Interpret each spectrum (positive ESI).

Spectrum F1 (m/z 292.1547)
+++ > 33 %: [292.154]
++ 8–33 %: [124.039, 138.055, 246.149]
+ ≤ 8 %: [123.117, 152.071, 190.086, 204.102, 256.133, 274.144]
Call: Peaks explained: 246.149 C15H20NO2+, 138.055 C7H8NO2+, 124.039 C6H6NO2+. Ion C16H22NO4+, likely [M+H]+ of C16H21NO4; structure open. Confidence 0.98. Eluted at 5.8 min.

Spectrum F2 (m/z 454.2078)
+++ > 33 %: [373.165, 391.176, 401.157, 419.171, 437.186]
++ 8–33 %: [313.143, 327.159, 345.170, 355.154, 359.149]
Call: Main product ions: 419.171 C22H27O8+, 391.176 C21H27O7+, 373.165 C21H25O6+, 359.149 C20H23O6+, 355.154 C21H23O5+, 345.170 C20H25O5+. Ion C22H32NO9+, likely [M+NH4]+ of C22H28O9; structure open. Class: Prenol lipids. Confidence 0.93. Eluted at 5.8 min.

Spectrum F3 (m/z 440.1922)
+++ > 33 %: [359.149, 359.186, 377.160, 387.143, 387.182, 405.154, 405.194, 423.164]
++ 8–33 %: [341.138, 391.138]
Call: Fragments: 423.164 C21H27O9+, 405.154 C21H25O8+. Ion C21H30NO9+, likely [M+NH4]+ of C21H26O9; structure open. Confidence 0.95. Eluted at 5.8 min.

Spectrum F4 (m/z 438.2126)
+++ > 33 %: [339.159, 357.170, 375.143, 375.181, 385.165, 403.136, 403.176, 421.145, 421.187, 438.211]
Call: Ion formula C22H32NO8+; adduct and structure open. Confidence 0.99. Eluted at 5.8 min.

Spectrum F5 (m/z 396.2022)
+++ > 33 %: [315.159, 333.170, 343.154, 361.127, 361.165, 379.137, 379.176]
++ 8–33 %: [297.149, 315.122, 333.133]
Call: Main product ions: 379.176 C20H27O7+, 361.165 C20H25O6+. Ion C20H30NO7+, likely [M+NH4]+ of C20H26O7; structure open. Confidence 0.96. Eluted at 5.9 min.

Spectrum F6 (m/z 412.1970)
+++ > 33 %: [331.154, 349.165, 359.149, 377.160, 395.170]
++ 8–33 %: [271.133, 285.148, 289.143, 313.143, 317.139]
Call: Fragments: 395.170 C20H27O8+, 377.160 C20H25O7+. Ion formula C20H30NO8+; adduct and structure open. Confidence 1.00. Eluted at 5.9 min.

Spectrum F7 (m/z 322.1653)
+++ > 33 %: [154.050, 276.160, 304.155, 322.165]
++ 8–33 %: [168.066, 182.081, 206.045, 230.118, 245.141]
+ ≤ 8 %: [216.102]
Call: Assigned ions: 304.155 C17H22NO4+, 276.160 C16H22NO3+, 168.066 C8H10NO3+, 154.050 C7H8NO3+. Ion C17H24NO5+, likely [M+H]+ of C17H23NO5; structure open. Confidence 0.98. Eluted at 6.0 min.

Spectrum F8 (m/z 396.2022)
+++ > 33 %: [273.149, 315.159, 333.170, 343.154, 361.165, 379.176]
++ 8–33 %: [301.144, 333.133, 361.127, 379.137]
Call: Peaks explained: 379.176 C20H27O7+, 361.165 C20H25O6+, 315.159 C19H23O4+. Ion C20H30NO7+, likely [M+NH4]+ of C20H26O7; structure open. Confidence 0.96. Eluted at 6.0 min.

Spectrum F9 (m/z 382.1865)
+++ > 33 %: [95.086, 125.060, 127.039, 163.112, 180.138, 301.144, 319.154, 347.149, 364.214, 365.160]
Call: Fragment formulas: 365.160 C19H25O7+, 347.149 C19H23O6+, 163.112 C11H15O+, 125.060 C7H9O2+. Ion formula C19H28NO7+; adduct and structure open. Confidence 1.00. Eluted at 6.0 min.

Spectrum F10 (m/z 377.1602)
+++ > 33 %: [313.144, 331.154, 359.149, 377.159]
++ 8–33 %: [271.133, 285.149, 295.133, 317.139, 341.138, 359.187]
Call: Fragments: 359.149 C20H23O6+, 341.138 C20H21O5+, 331.154 C19H23O5+, 313.144 C19H21O4+. Ion formula C20H25O7+; adduct and structure open. Confidence 1.00. Eluted at 6.0 min.

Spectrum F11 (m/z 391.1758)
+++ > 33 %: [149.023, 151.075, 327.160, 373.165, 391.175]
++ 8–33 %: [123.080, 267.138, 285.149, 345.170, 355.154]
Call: Peaks explained: 373.165 C21H25O6+, 151.075 C9H11O2+, 149.023 C8H5O3+. Ion formula C21H27O7+; adduct and structure open. Confidence 1.00. Eluted at 6.0 min.

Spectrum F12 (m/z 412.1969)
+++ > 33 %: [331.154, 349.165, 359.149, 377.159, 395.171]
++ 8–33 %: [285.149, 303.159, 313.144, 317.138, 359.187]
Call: Fragments: 395.171 C20H27O8+, 377.159 C20H25O7+, 349.165 C19H25O6+, 331.154 C19H23O5+. Ion C20H30NO8+, likely [M+NH4]+ of C20H26O8; structure open. Confidence 0.97. Eluted at 6.1 min.

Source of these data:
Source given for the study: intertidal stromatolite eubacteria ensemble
MS platform: Q Exactive
Study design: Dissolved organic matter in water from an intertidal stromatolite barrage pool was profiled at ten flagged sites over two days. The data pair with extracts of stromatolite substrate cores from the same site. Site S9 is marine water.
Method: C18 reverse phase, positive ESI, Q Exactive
Setting: stromatolite barrage pool
Material: pool water (dissolved organic matter)
Site: S1
Study: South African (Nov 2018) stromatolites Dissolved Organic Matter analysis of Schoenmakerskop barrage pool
